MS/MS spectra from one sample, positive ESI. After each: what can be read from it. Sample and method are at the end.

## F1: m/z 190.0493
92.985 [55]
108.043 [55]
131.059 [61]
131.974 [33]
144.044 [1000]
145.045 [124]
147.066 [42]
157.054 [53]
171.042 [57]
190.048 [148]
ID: C10H8NO3+; most likely C10H7NO3 as [M+H]+. No structure assigned. Elutes at 134 s.
Candidates for C10H7NO3 [M+H]+, with the chance of each: Kynurenic acid, O=C(O)c1cc(=O)c2ccccc2[nH]1: 0.30 | 8-hydroxy-2-quinolinecarboxylic acid, O=C(O)c1ccc2cccc(O)c2n1: 0.04 | 3-Indoleglyoxylic acid, O=C(O)C(=O)c1c[nH]c2ccccc12: 0.04 | not listed: 0.62
Peak assignments: 108.043 = C6H6NO+ (C4H2O2 lost) | 144.044 = C9H6NO+ (CH2O2 lost) | 190.048 = C10H8NO3+ (precursor)

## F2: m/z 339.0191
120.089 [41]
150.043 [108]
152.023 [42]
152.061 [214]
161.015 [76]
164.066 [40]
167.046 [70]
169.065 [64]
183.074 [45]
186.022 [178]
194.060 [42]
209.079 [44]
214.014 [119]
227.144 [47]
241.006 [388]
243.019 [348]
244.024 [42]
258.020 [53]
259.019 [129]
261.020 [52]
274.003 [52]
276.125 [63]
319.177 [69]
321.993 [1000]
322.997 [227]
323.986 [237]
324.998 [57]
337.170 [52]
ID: [M+H]+ of C14H11ClN2O4S. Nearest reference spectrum chlorthalidone, NS(=O)(=O)c1cc(C2(O)NC(=O)c3ccccc32)ccc1Cl; the fit is partial, so an isomer is as likely. (Organoheterocyclic compounds / Isoindoles and derivatives). Elutes at 161 s.
Peak assignments: 161.015 = C10H6Cl+ (C4H6N2O4S lost) | 214.014 = C8H7ClN2O3+• | 243.019 = C14H8ClO2+ (H4N2O2S lost) | 321.993 = C14H9ClNO4S+ (NH3 lost)

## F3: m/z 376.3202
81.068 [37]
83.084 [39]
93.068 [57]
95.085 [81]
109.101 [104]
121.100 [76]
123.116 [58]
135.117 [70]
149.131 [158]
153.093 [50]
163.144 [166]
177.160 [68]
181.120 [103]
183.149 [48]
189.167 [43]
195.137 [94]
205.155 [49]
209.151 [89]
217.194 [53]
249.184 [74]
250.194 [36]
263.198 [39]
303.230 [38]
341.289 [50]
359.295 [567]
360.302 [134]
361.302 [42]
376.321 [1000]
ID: The ion is C24H42NO2+. Likely class: Steroids and steroid derivatives. Elutes at 213 s.
Peak assignments: 95.085 = C7H11+ | 109.101 = C8H13+ | 121.100 = C9H13+ | 123.116 = C9H15+ | 135.117 = C10H15+ | 149.131 = C11H17+ | 195.137 = C12H19O2+ (C12H23N lost) | 217.194 = C16H25+ (C8H17NO2 lost) | 249.184 = C16H25O2+ (C8H17N lost) | 303.230 = C20H31O2+ (C4H11N lost) | 359.295 = C24H39O2+ (NH3 lost) | 360.302 = C24H40O2+• | 376.321 = C24H42NO2+ (precursor)

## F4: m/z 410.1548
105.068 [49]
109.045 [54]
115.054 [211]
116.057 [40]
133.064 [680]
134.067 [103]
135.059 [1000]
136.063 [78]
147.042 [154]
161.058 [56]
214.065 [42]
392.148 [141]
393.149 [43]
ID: Level 2: Ezetimibe | C24H21F2NO3 | [M+H]+ | C(O)(CCC1C(=O)N(c2ccc(F)cc2)C1c1ccc(O)cc1)c1ccc(F)cc1. Belongs to Organoheterocyclic compounds > Lactams. Elutes at 226 s.
Peak assignments: 115.054 = C9H7+ | 133.064 = C9H9O+ | 135.059 = C9H8F+ | 161.058 = C10H9O2+

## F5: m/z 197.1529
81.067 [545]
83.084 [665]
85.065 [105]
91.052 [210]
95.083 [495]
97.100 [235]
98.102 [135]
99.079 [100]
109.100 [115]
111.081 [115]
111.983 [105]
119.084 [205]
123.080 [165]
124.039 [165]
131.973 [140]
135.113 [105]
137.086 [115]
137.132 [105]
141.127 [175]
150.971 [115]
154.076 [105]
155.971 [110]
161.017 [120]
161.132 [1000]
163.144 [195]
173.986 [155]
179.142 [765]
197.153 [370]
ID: The ion is C12H21O2+. Elutes at 241 s.
Peak assignments: 83.084 = C6H11+ (C6H10O2 lost) | 85.065 = C5H9O+ (C7H12O lost) | 99.079 = C6H11O+ (C6H10O lost) | 111.081 = C7H11O+ (C5H10O lost) | 119.084 = C9H11+ (C3H10O2 lost) | 123.080 = C8H11O+ (C4H10O lost) | 137.132 = C10H17+ (C2H4O2 lost) | 141.127 = C9H17O+ (C3H4O lost) | 161.132 = C12H17+ (2 H2O lost) | 179.142 = C12H19O+ (H2O lost) | 197.153 = C12H21O2+ (precursor)

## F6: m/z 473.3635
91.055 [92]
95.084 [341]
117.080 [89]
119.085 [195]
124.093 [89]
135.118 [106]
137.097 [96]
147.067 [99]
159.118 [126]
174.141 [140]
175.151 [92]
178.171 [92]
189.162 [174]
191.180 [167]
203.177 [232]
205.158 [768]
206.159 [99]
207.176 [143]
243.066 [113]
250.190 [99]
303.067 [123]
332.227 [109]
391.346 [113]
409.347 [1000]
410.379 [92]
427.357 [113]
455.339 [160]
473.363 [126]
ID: The ion is C30H49O4+. Likely class: Prenol lipids. Elutes at 302 s.
Candidates for C30H48O4 [M+H]+, with the chance of each: Maslinic acid, CC1(C)CCC2(C(=O)O)CCC3(C)C(=CCC4C5(C)CC(O)C(O)C(C)(C)C5CCC43C)C2C1: 0.10 | Corosolic acid, CC1CCC2(C(=O)O)CCC3(C)C(=CCC4C5(C)CC(O)C(O)C(C)(C)C5CCC43C)C2C1C: 0.06 | not listed: 0.84
Peak assignments: 91.055 = C7H7+ | 95.084 = C7H11+ | 119.085 = C9H11+ | 189.162 = C14H21+ | 205.158 = C14H21O+ | 409.347 = C29H45O+ (CH2O2 + H2O lost) | 427.357 = C29H47O2+ (CH2O2 lost) | 473.363 = C30H49O4+ (precursor)

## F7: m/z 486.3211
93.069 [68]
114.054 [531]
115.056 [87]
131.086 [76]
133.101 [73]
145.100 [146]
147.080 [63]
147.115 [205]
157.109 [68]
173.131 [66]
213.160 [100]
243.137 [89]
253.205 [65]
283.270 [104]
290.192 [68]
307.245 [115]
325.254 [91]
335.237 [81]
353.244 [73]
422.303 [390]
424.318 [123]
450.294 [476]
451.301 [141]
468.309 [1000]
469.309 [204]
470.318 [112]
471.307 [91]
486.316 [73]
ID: The ion is C29H44NO5+. Elutes at 311 s.
Peak assignments: 93.069 = C7H9+ | 114.054 = C5H8NO2+ | 131.086 = C10H11+ | 133.101 = C10H13+ | 145.100 = C11H13+ | 147.080 = C10H11O+ | 147.115 = C11H15+ | 173.131 = C13H17+ | 243.137 = C16H19O2+ | 335.237 = C24H31O+ (C5H13NO4 lost) | 422.303 = C28H40NO2+ (CH2O2 + H2O lost) | 424.318 = C28H42NO2+ (CH2O3 lost) | 468.309 = C29H42NO4+ (H2O lost) | 486.316 = C29H44NO5+ (precursor)

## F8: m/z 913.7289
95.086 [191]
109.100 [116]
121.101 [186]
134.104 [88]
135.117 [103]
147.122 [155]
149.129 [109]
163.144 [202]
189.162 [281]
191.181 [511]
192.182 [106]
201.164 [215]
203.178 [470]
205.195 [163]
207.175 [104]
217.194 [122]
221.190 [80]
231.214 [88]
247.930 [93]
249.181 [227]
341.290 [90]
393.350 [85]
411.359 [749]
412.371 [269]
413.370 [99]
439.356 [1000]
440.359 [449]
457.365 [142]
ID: The ion is C60H97O6+. Likely class: Prenol lipids. Another ion of the same compound would help confirm this. Elutes at 375 s.
Peak assignments: 95.086 = C7H11+ | 109.100 = C8H13+ | 121.101 = C9H13+ | 135.117 = C10H15+ | 201.164 = C15H21+ | 203.178 = C15H23+ | 205.195 = C15H25+ | 217.194 = C16H25+ | 221.190 = C15H25O+ | 393.350 = C29H45+ | 411.359 = C29H47O+ | 439.356 = C30H47O2+ | 457.365 = C30H49O3+

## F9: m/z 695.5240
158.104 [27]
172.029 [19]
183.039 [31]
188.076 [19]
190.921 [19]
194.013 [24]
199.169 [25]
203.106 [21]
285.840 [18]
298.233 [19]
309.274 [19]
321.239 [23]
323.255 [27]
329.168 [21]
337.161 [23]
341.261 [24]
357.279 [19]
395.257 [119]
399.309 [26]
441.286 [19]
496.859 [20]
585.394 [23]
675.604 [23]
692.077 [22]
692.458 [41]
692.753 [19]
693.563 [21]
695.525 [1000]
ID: No confident match or formula. Elutes at 493 s.

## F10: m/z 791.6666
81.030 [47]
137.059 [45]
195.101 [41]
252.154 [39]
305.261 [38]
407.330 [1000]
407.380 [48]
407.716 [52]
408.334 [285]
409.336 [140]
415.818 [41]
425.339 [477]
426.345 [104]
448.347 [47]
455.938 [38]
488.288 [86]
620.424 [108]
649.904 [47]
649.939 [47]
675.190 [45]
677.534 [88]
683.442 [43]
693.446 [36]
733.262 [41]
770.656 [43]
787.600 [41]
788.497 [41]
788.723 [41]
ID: The ion is C54H88NaO2+. Likely class: Steroids and steroid derivatives. Elutes at 542 s.
Peak assignments: 81.030 = C3H6NaO+ | 137.059 = C8H9O2+ | 407.330 = C29H43O+

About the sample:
Source: Homo sapiens
Mass spectrometer: maXis
This injection: material: feces; method: reverse phase C18, ESI positive, maXis II; clinical group: healthy; extract: methanol-water (1:1)
Project: twin study
Keywords: fecal, NAFLD, twins
